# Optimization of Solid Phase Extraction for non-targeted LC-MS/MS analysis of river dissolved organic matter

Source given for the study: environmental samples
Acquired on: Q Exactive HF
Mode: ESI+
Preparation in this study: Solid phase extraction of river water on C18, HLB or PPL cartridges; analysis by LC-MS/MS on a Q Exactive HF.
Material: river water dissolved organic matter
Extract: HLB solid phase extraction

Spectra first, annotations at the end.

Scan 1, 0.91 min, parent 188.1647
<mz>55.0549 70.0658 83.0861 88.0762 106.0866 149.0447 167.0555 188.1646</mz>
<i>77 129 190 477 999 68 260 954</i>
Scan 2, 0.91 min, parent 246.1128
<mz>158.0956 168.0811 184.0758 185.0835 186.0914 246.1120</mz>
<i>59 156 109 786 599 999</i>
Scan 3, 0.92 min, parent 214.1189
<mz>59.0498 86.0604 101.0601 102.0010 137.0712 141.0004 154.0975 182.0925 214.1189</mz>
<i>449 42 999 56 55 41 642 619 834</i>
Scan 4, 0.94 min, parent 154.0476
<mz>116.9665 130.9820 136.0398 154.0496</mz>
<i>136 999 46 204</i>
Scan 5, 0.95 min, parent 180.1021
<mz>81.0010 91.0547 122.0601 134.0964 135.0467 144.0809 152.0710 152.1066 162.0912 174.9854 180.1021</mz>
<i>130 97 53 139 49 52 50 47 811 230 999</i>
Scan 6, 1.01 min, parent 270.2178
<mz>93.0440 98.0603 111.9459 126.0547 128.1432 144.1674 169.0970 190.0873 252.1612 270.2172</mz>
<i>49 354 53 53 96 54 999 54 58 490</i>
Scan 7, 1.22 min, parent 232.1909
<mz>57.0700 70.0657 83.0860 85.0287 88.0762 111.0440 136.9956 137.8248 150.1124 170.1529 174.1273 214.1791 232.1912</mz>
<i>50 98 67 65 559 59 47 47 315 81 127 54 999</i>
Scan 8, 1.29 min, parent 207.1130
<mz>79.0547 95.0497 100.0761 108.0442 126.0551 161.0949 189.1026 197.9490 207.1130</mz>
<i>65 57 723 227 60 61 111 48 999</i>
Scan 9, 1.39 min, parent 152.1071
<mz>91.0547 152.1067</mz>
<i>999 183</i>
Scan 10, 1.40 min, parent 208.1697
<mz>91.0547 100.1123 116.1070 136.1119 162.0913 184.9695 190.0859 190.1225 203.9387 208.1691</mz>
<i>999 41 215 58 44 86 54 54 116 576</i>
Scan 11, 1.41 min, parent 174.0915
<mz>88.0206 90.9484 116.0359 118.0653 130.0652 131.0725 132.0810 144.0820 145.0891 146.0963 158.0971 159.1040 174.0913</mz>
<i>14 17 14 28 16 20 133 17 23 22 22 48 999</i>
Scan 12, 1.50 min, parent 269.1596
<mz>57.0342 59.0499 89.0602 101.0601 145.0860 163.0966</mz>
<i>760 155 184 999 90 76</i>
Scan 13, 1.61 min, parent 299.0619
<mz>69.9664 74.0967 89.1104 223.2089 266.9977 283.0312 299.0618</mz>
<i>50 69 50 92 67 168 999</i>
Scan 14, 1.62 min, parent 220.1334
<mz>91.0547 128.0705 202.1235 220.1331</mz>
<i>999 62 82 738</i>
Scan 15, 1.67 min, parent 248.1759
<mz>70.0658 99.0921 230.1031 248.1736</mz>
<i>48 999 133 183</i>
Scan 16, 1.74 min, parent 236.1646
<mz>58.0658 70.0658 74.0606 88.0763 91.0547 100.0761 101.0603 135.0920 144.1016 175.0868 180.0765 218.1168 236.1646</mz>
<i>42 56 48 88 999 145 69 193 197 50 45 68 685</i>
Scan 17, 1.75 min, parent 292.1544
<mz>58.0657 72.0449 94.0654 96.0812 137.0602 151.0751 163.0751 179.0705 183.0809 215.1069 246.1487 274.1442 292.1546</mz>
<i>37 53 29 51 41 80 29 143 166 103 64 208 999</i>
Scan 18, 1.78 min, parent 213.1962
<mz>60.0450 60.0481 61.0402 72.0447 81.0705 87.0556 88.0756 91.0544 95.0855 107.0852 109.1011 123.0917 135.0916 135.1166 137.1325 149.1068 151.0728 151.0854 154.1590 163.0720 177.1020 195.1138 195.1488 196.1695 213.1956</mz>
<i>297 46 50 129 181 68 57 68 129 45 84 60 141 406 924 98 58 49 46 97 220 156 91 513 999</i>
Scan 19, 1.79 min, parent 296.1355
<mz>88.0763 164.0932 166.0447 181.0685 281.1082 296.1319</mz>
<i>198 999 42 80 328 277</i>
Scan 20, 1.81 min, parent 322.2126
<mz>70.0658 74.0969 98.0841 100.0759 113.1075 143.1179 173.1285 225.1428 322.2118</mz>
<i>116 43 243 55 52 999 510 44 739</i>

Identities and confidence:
1 (188.1647): C10H22NO2+; most likely C10H21NO2 as [M+H]+. No structure assigned. Likely class: Organonitrogen compounds. (p = 0.98).
Ranked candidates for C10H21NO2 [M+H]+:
  Cyclohexyldiethanolamine, OCCN(CCO)C1CCCCC1 (39%)
  other (61%)
2 (246.1128): Ion formula C14H16NO3+; adduct and structure open. (p = 0.99)
3 (214.1189): C9H16N3O3+; most likely C9H15N3O3 as [M+H]+. No structure assigned. (p = 0.97)
4 (154.0476): No confident match or formula.
5 (180.1021): C10H14NO2+; most likely C10H13NO2 as [M+H]+. No structure assigned. (p = 0.79).
Ranked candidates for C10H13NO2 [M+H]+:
  fusaric acid, CCCCc1ccc(C(=O)O)nc1 (7%)
  CC(O)=C1CC(=O)C2=C1CCCN2 (6%)
  other (87%)
6 (270.2178): pramiracetam, CC(C)N(CCNC(=O)CN1CCCC1=O)C(C)C; C14H27N3O2, [M+H]+. No standard was run. (p = 0.97).
Ranked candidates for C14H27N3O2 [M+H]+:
  pramiracetam, CC(C)N(CCNC(=O)CN1CCCC1=O)C(C)C (97%)
  other (3%)
7 (232.1909): C12H26NO3+; most likely C12H25NO3 as [M+H]+. No structure assigned. Likely class: Organonitrogen compounds.
Ranked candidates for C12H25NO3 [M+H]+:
  2-[cyclohexyl-[2-(2-hydroxyethoxy)ethyl]amino]ethanol, OCCOCCN(CCO)C1CCCCC1 (48%)
  other (52%)
8 (207.1130): C11H15N2O2+; most likely C11H14N2O2 as [M+H]+. No structure assigned.
9 (152.1071): Ion formula C9H14NO+; adduct and structure open. Likely class: Benzene and substituted derivatives. (p = 1.00)
10 (208.1697): Ion formula C13H22NO+; adduct and structure open. Likely class: Benzene and substituted derivatives. (p = 1.00).
Ranked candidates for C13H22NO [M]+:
  C[N+](C)(CCCCO)Cc1ccccc1 (in silico) (14%)
  CCC(O)C[N+](C)(C)Cc1ccccc1 (in silico) (8%)
  other (78%)
11 (174.0915): Ion formula C11H12NO+; adduct and structure open.
12 (269.1596): C11H25O7+; most likely C11H24O7 as [M+H]+. No structure assigned. (p = 1.00).
Ranked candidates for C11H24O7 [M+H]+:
  1,3-bis[2-(2-hydroxyethoxy)ethoxy]propan-2-ol, OCCOCCOCC(O)COCCOCCO (21%)
  2-[2-[2,3-bis(2-hydroxyethoxy)propoxy]ethoxy]ethanol, OCCOCCOCC(COCCO)OCCO (9%)
  2-[2-[1,3-bis(2-hydroxyethoxy)propan-2-yloxy]ethoxy]ethanol, OCCOCCOC(COCCO)COCCO (7%)
  OCCOCCOCC(CO)OCCOCCO (in silico) (3%)
  other (60%)
13 (299.0619): No confident match or formula.
14 (220.1334): Ion formula C13H18NO2+; adduct and structure open. (p = 1.00)
15 (248.1759): C14H22N3O+; most likely C14H21N3O as [M+H]+. No structure assigned. (p = 0.98).
Ranked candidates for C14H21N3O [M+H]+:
  N-(2,6-dimethylphenyl)-2-piperazin-1-ylacetamide, Cc1cccc(C)c1NC(=O)CN1CCNCC1 (49%)
  other (51%)
16 (236.1646): Ion formula C14H22NO2+; adduct and structure open. (p = 1.00)
17 (292.1544): C16H22NO4+; most likely C16H21NO4 as [M+H]+. No structure assigned. (p = 0.86)
18 (213.1962): Ion formula C12H25N2O+; adduct and structure open.
19 (296.1355): C12H18N5O4+; most likely C12H17N5O4 as [M+H]+. No structure assigned.
Ranked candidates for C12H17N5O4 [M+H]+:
  N6,N6-Dimethyladenosine, CN(C)c1ncnc2c1ncn2C1OC(CO)C(O)C1O (20%)
  n6-ethyladenosine, CCNc1ncnc2c1ncn2C1OC(CO)C(O)C1O (7%)
  other (73%)
20 (322.2126): Level 2: O-Desarylranolazine | C17H27N3O3 | [M+H]+ | Cc1cccc(C)c1NC(=O)CN1CCN(CC(O)CO)CC1 A positional isomer or stereoisomer could give the same spectrum.
